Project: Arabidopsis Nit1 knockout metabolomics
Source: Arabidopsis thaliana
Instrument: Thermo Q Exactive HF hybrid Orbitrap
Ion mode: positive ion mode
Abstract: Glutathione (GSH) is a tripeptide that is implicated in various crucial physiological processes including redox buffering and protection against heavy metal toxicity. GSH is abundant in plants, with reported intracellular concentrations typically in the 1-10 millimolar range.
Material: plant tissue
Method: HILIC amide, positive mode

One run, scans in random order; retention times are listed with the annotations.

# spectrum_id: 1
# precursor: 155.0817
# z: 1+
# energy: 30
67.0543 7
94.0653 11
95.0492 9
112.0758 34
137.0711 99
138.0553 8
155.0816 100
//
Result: Likely formula C7H10N2O2 ([M+H]+, ion C7H11N2O2+). Observed at 1.7 min.
Assigned peaks: 67.0543: C5H7+; 94.0653: C6H8N+; 95.0492: C6H7O+; 112.0758: C6H10NO+; 137.0711: C7H9N2O+; 138.0553: C7H8NO2+; 155.0816: precursor

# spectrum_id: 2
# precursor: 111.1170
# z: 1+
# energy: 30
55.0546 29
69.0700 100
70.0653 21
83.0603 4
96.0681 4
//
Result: Precursor ion composition C8H15+; no structure assigned. Observed at 1.1 min.
Assigned peaks: 55.0546: C4H7+; 69.0700: C5H9+

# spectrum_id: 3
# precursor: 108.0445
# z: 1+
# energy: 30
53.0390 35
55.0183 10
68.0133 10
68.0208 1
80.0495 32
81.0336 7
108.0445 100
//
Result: Ion formula probably C6H6NO+. Observed at 1.6 min.
Assigned peaks: 53.0390: C4H5+; 55.0183: C3H3O+; 68.0133: C3H2NO+; 80.0495: C5H6N+; 81.0336: C5H5O+; 108.0445: precursor

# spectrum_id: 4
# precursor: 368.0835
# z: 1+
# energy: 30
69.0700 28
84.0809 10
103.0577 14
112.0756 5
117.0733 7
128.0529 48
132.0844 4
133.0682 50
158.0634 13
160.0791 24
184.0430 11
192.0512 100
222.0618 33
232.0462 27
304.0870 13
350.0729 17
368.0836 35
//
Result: Ion formula probably C13H22NO7S2+. Observed at 2.5 min.
Assigned peaks: 69.0700: C5H9+; 84.0809: C5H10N+; 103.0577: C5H11S+; 112.0756: C6H10NO+; 117.0733: C6H13S+; 128.0529: C6H10NS+; 132.0844: C6H14NS+; 133.0682: C6H13OS+; 158.0634: C7H12NOS+; 160.0791: C7H14NOS+; 184.0430: C8H10NO2S+; 192.0512: C7H14NOS2+; 350.0729: C13H20NO6S2+; 368.0836: precursor

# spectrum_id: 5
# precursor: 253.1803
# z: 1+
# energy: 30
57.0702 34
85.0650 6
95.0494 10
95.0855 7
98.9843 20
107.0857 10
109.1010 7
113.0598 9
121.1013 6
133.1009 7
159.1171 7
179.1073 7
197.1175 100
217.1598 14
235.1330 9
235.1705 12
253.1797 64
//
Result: Ion formula C15H25O3+; adduct and structure open. Observed at 0.9 min.
Assigned peaks: 57.0702: C4H9+; 85.0650: C5H9O+; 95.0494: C6H7O+; 95.0855: C7H11+; 107.0857: C8H11+; 109.1010: C8H13+; 113.0598: C6H9O2+; 121.1013: C9H13+; 133.1009: C10H13+; 159.1171: C12H15+; 179.1073: C11H15O2+; 197.1175: C11H17O3+; 217.1598: C15H21O+; 235.1705: C15H23O2+; 253.1797: precursor

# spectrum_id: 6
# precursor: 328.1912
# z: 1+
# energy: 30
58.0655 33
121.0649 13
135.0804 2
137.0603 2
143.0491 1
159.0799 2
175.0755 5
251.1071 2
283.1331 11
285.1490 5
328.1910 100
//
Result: Likely formula C20H26NO3 ([M]+, ion C20H26NO3+). Observed at 2.2 min.
Candidates for C20H26NO3 [M]+, with the chance of each: 0.11 COc1ccc(CC2c3cc(O)c(OC)cc3CC[N+]2(C)C)cc1; 0.05 COc1ccc(CC2c3cc(OC)c(O)cc3CC[N+]2(C)C)cc1 (in silico); 0.84 none of these
Assigned peaks: 58.0655: C3H8N+; 121.0649: C8H9O+; 135.0804: C9H11O+; 137.0603: C8H9O2+; 143.0491: C10H7O+; 159.0799: C11H11O+; 175.0755: C11H11O2+; 251.1071: C17H15O2+; 283.1331: C18H19O3+; 285.1490: C18H21O3+; 328.1910: precursor

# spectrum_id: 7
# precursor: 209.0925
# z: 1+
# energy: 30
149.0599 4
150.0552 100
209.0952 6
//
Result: Ion formula probably C10H13N2O3+. Observed at 1.6 min.
Assigned peaks: 149.0599: C9H9O2+; 150.0552: C8H8NO2+

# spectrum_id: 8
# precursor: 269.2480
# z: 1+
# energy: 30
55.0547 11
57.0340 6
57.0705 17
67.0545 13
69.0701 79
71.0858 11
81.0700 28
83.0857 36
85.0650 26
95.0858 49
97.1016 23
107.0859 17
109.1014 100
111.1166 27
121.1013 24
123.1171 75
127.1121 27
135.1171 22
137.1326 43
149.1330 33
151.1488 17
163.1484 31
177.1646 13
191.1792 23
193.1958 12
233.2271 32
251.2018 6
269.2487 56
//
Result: Likely formula C17H32O2 ([M+H]+, ion C17H33O2+). Observed at 0.9 min.
Candidates for C17H32O2 [M+H]+, with the chance of each: 0.16 CC(O)CC1C(C)(O)CCC2C(C)(C)CCCC21C; 0.84 none of these
Assigned peaks: 55.0547: C4H7+; 57.0340: C3H5O+; 57.0705: C4H9+; 67.0545: C5H7+; 69.0701: C5H9+; 71.0858: C5H11+; 81.0700: C6H9+; 83.0857: C6H11+; 85.0650: C5H9O+; 95.0858: C7H11+; 97.1016: C7H13+; 107.0859: C8H11+; 109.1014: C8H13+; 111.1166: C8H15+; 121.1013: C9H13+; 123.1171: C9H15+; 127.1121: C8H15O+; 135.1171: C10H15+; 137.1326: C10H17+; 151.1488: C11H19+; 191.1792: C14H23+; 193.1958: C14H25+; 233.2271: C17H29+; 269.2487: precursor

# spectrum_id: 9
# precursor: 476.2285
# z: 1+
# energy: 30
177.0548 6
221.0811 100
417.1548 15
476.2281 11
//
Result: Ion formula probably C25H34NO8+. Observed at 3.0 min.
Assigned peaks: 177.0548: C10H9O3+; 221.0811: C12H13O4+; 417.1548: C22H25O8+; 476.2281: precursor

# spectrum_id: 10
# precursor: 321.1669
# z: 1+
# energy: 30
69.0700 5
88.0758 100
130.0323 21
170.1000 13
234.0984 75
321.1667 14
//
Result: Likely formula C14H28N2O2S2 ([M+H]+, ion C14H29N2O2S2+). Observed at 1.2 min.
Assigned peaks: 69.0700: C5H9+; 88.0758: C4H10NO+; 130.0323: C5H8NOS+; 170.1000: C9H16NS+; 234.0984: C10H20NOS2+; 321.1667: precursor

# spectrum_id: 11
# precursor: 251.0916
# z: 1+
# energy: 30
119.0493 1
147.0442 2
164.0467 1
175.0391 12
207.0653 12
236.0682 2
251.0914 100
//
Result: Ion formula C13H15O5+; adduct and structure open. Observed at 2.4 min.
Assigned peaks: 119.0493: C8H7O+; 147.0442: C9H7O2+; 175.0391: C10H7O3+; 207.0653: C11H11O4+; 236.0682: C12H12O5+•; 251.0914: precursor

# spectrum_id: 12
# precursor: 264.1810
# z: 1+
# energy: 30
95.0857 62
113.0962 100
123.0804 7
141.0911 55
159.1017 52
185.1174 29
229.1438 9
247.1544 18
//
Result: Likely formula C12H22O5 ([M+NH4]+, ion C12H26NO5+). Observed at 1.0 min.
Assigned peaks: 95.0857: C7H11+; 113.0962: C7H13O+; 123.0804: C8H11O+; 141.0911: C8H13O2+; 159.1017: C8H15O3+; 185.1174: C10H17O3+; 229.1438: C12H21O4+; 247.1544: C12H23O5+

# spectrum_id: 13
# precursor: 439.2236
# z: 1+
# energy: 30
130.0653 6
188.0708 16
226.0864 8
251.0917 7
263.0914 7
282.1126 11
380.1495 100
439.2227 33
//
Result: Ion formula C25H31N2O5+; adduct and structure open. Observed at 2.3 min.
Assigned peaks: 130.0653: C9H8N+; 188.0708: C11H10NO2+; 226.0864: C14H12NO2+; 251.0917: C13H15O5+; 263.0914: C14H15O5+; 282.1126: C17H16NO3+; 380.1495: C22H22NO5+; 439.2227: precursor

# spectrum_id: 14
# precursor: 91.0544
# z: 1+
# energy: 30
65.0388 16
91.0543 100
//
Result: Ion formula C7H7+; adduct and structure open. Observed at 2.0 min.
Assigned peaks: 65.0388: C5H5+; 91.0543: precursor

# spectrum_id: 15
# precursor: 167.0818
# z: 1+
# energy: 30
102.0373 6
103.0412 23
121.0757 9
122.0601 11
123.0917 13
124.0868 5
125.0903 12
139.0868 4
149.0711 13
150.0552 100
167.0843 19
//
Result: Likely formula C8H10N2O2 ([M+H]+, ion C8H11N2O2+). Observed at 1.6 min.
Assigned peaks: 103.0412: C7H5N+•; 121.0757: C7H9N2+; 122.0601: C7H8NO+; 123.0917: C7H11N2+; 139.0868: C7H11N2O+; 149.0711: C8H9N2O+; 150.0552: C8H8NO2+

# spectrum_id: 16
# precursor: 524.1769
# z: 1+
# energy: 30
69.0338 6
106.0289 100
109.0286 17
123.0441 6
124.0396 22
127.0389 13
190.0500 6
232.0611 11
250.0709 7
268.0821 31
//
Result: Ion formula C24H30NO12+; adduct and structure open. Observed at 1.4 min.
Assigned peaks: 69.0338: C4H5O+; 106.0289: C6H4NO+; 109.0286: C6H5O2+; 123.0441: C7H7O2+; 124.0396: C6H6NO2+; 127.0389: C6H7O3+; 190.0500: C10H8NO3+; 232.0611: C12H10NO4+; 250.0709: C12H12NO5+; 268.0821: C12H14NO6+

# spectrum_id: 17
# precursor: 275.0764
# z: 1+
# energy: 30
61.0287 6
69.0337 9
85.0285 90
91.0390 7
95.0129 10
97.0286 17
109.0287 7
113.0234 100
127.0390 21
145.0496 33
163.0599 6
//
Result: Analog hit: 2-methyl-3-[(2S,3R,4S,5S,6R)-3,4,5-trihydroxy-6-(hydroxymethyl)oxan-2-yl]oxypyran-4-one | Cc1occc(=O)c1OC1OC(CO)C(O)C(O)C1O | [M+H]+ | delta -14.0157 | -CH2. Likely C11H14O8, observed as [M+H]+. The scaffold is a hypothesis. Observed at 2.6 min.
Assigned peaks: 61.0287: C2H5O2+; 69.0337: C4H5O+; 85.0285: C4H5O2+; 91.0390: C3H7O3+; 95.0129: C5H3O2+; 97.0286: C5H5O2+; 109.0287: C6H5O2+; 113.0234: C5H5O3+; 127.0390: C6H7O3+; 145.0496: C6H9O4+

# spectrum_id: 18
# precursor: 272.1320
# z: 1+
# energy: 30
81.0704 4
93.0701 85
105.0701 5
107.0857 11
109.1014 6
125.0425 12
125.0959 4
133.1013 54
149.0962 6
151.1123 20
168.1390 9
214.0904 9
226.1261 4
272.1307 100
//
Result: Ion formula probably C13H22NO3S+. Observed at 1.9 min.
Assigned peaks: 81.0704: C6H9+; 93.0701: C7H9+; 105.0701: C8H9+; 107.0857: C8H11+; 109.1014: C8H13+; 125.0425: C7H9S+; 125.0959: C8H13O+; 133.1013: C10H13+; 149.0962: C10H13O+; 151.1123: C10H15O+; 168.1390: C10H18NO+; 214.0904: C10H16NO2S+; 226.1261: C12H20NOS+; 272.1307: precursor

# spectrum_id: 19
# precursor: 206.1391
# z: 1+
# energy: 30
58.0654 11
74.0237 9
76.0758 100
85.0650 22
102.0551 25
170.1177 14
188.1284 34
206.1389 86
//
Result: [M+H]+, C9H19NO4, CC(C)(CO)C(O)C(=O)NCCCO, Dexpanthenol [level 2]. Observed at 1.6 min.
Assigned peaks: 58.0654: C3H8N+; 74.0237: C2H4NO2+; 76.0758: C3H10NO+; 85.0650: C5H9O+; 102.0551: C4H8NO2+ (piece *C(=O)NCCCO); 170.1177: C9H16NO2+; 188.1284: C9H18NO3+; 206.1389: precursor

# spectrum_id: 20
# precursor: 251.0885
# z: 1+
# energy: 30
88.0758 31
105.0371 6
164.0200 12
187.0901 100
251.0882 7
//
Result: Ion formula C9H19N2O2S2+; adduct and structure open. This ion alone may not settle the call. Observed at 1.4 min.
Assigned peaks: 88.0758: C4H10NO+; 105.0371: C4H9OS+; 164.0200: C5H10NOS2+; 187.0901: C8H15N2OS+; 251.0882: precursor

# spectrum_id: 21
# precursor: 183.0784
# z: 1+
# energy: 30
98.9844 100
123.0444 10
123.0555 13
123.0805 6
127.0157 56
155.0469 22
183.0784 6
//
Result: [M+H]+ of C6H15O4P: Triethyl phosphate, CCOP(=O)(OCC)OCC. Likely class: Organic phosphoric acids and derivatives. Observed at 1.0 min.
Candidates for C6H15O4P [M+H]+, with the chance of each: 0.96 Triethyl phosphate, CCOP(=O)(OCC)OCC; 0.04 none of these
Assigned peaks: 98.9844: H4O4P+; 127.0157: C2H8O4P+; 155.0469: C4H12O4P+; 183.0784: precursor
